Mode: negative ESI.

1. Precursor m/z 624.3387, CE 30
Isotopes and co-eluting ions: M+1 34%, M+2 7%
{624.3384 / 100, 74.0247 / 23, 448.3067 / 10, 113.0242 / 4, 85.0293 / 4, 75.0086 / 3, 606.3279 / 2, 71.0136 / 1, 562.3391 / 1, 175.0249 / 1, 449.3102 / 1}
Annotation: Likely formula C32H51NO11 ([M-H]-, ion C32H50NO11-). Likely class: Steroids and steroid derivatives. Retention time: 11.7 min.
Assigned peaks: 71.0136 = C3H3O2- | 74.0247 = C2H4NO2- | 75.0086 = C2H3O3- | 85.0293 = C4H5O2- | 113.0242 = C5H5O3- | 175.0249 = C6H7O6- | 448.3067 = C26H42NO5- (loss of C6H8O6) | 562.3391 = C31H48NO8- (loss of CH2O3) | 606.3279 = C32H48NO10- (loss of H2O) | 624.3384 = C32H50NO11- (precursor)
Ranked candidates for C32H51NO11 [M-H]-: Glycochenodeoxycholic acid 3-glucuronide, CC(CCC(=O)NCC(=O)O)C1CCC2C3C(O)CC4CC(OC5OC(C(=O)O)C(O)C(O)C5O)CCC4(C)C3CCC12C (0.18) | CC(CCC(=O)NCC(=O)O)C1CCC2C3CCC4CC(OC5OC(C(=O)O)C(O)C(O)C5O)CCC4(C)C3CC(O)C12C (in silico) (0.04) | something else (0.78)

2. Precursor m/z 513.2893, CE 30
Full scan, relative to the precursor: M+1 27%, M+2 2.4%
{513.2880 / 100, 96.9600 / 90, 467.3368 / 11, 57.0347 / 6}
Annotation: Likely formula C27H46O7S ([M-H]-, ion C27H45O7S-). Likely class: Steroids and steroid derivatives. Retention time: 11.7 min.
Assigned peaks: 57.0347 = C3H5O- | 96.9600 = HO4S- | 513.2880 = C27H45O7S- (precursor)
Ranked candidates for C27H46O7S [M-H]-: eurysterol A sulfonic acid, CC(C)CCCC(C)C1CCC2C1(C)CCC1C23CC(O)C2(O)CC(OS(=O)(=O)O)CCC12CO3 (0.11) | CC(C)CCCC(C)C1CCC2C3=CC(OS(=O)(=O)O)C4(O)CC(O)CCC4(C)C3(O)CCC21C (0.11) | CC(C)CC(O)CC(C)C1CCC2C3CC4OC45C(O)C(OS(=O)(=O)O)CCC5(C)C3CCC12C (0.05) | CC(CC=CC(C)C1CCC2C1(C)CCC1C3(C)CCC(O)CC3CC(O)C12O)COS(=O)(=O)O (0.04) | something else (0.69)

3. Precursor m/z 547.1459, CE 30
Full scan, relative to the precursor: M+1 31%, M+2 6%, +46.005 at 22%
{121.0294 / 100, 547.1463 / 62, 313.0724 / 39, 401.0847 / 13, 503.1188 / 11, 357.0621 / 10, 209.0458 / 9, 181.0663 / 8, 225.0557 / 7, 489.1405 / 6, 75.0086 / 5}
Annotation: Likely formula C26H28O13 ([M-H]-, ion C26H27O13-). Retention time: 11.7 min.
Assigned peaks: 75.0086 = C2H3O3- | 121.0294 = C7H5O2- | 181.0663 = C13H9O- | 209.0458 = C10H9O5- | 225.0557 = C14H9O3- | 313.0724 = C17H13O6- | 357.0621 = C18H13O8- (loss of C8H14O5) | 489.1405 = C24H25O11- (loss of C2H2O2) | 503.1188 = C24H23O12- (loss of C2H4O) | 547.1463 = C26H27O13- (precursor)

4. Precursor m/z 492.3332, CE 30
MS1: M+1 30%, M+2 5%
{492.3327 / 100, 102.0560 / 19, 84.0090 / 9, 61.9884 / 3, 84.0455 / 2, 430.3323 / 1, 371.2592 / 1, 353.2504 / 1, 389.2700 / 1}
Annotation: Ion formula C28H46NO6-; adduct and structure open. Likely class: Steroids and steroid derivatives. Retention time: 11.7 min.
Assigned peaks: 84.0090 = C3H2NO2- | 84.0455 = C4H6NO- | 102.0560 = C4H8NO2- | 371.2592 = C24H35O3- (loss of C4H11NO3) | 389.2700 = C24H37O4- (loss of C4H9NO2) | 430.3323 = C27H44NO3- (loss of CH2O3) | 492.3327 = C28H46NO6- (precursor)

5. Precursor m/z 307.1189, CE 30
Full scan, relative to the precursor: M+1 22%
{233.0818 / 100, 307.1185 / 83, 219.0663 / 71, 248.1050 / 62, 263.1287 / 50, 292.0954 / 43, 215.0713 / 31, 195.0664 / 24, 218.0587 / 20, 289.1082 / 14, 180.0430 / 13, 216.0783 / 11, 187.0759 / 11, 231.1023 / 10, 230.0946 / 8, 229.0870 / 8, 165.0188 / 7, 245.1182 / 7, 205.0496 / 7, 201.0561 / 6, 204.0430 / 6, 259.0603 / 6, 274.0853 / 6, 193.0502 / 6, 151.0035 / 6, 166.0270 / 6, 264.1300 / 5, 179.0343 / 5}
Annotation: Ion formula C16H19O6-; adduct and structure open. Retention time: 11.7 min.
Assigned peaks: 165.0188 = C8H5O4- (loss of C8H14O2) | 179.0343 = C9H7O4- (loss of C7H12O2) | 180.0430 = C9H8O4-• | 187.0759 = C12H11O2- (loss of C4H8O4) | 193.0502 = C10H9O4- (loss of C6H10O2) | 195.0664 = C10H11O4- (loss of C6H8O2) | 201.0561 = C12H9O3- (loss of C4H10O3) | 205.0496 = C11H9O4- (loss of C5H10O2) | 215.0713 = C13H11O3- (loss of C3H8O3) | 216.0783 = C13H12O3-• | 218.0587 = C12H10O4-• | 219.0663 = C12H11O4- (loss of C4H8O2) | 229.0870 = C14H13O3- (loss of C2H6O3) | 231.1023 = C14H15O3- (loss of C2H4O3) | 233.0818 = C13H13O4- (loss of C3H6O2) | 245.1182 = C15H17O3- (loss of CH2O3) | 248.1050 = C14H16O4-• | 259.0603 = C14H11O5- (loss of C2H8O) | 263.1287 = C15H19O4- (loss of CO2) | 289.1082 = C16H17O5- (loss of H2O) | 292.0954 = C15H16O6-• | 307.1185 = C16H19O6- (precursor)

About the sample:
MS platform: Thermo Scientific Q Exactive Plus
